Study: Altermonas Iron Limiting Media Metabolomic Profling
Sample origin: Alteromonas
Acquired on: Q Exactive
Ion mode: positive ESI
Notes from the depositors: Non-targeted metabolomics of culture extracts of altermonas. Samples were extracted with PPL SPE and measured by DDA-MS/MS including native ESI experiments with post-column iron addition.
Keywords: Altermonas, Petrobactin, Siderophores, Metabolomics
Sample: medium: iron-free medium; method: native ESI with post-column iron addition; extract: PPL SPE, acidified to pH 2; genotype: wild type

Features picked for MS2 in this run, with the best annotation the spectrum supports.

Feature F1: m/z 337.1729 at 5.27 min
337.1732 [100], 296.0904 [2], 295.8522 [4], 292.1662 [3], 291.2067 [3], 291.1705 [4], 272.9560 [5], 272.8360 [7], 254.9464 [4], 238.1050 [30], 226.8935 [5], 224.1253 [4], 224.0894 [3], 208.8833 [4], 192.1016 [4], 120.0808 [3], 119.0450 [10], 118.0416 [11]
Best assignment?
C15H26N2NaO5+; most likely C15H26N2O5 as [M+Na]+. No structure assigned. Estimated probability 0.97.
Possible structures for C15H26N2O5 [M+Na]+ (probability): CC(C)C(=O)C(=O)NC(C(=O)NC(C(=O)O)C(C)C)C(C)C (in silico): 12%; CCCC(=O)C(=O)NC(C(=O)NC(C(=O)O)C(C)C)C(C)C (in silico): 3%; not listed: 85%
Fragment ions: 118.0416 C8H6O+•; 119.0450 C3H7N2O3+; 120.0808 C8H10N+; 192.1016 C11H14NO2+; 224.0894 C9H15NNaO4+; 224.1253 C10H19NNaO3+; 238.1050 C10H17NNaO4+ (loss of C5H9NO); 337.1732 C15H26N2NaO5+ precursor

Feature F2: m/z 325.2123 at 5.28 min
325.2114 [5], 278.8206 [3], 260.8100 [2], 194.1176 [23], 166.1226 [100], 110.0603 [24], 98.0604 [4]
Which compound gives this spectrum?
Ion formula C17H29N2O4+; adduct and structure open. Estimated probability 0.99.
Fragment ions: 98.0604 C5H8NO+; 110.0603 C6H8NO+; 166.1226 C10H16NO+; 194.1176 C11H16NO2+; 325.2114 C17H29N2O4+ precursor

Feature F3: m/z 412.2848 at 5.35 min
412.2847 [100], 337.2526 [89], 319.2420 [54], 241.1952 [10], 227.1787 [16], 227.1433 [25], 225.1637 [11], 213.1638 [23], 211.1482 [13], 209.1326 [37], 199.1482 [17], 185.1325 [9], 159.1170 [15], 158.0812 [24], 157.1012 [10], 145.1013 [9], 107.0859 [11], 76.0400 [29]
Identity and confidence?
Ion formula C26H38NO3+; adduct and structure open. Likely class: Steroids and steroid derivatives. May be an in-source fragment. Estimated probability 0.99.
Fragment ions: 76.0400 C2H6NO2+; 107.0859 C8H11+; 145.1013 C11H13+; 157.1012 C12H13+; 158.0812 C7H12NO3+; 159.1170 C12H15+; 185.1325 C14H17+; 199.1482 C15H19+; 209.1326 C16H17+; 211.1482 C16H19+; 213.1638 C16H21+; 225.1637 C17H21+; 227.1433 C16H19O+; 227.1787 C17H23+; 241.1952 C18H25+; 319.2420 C24H31+ (loss of C2H7NO3); 337.2526 C24H33O+ (loss of C2H5NO2); 412.2847 C26H38NO3+ precursor
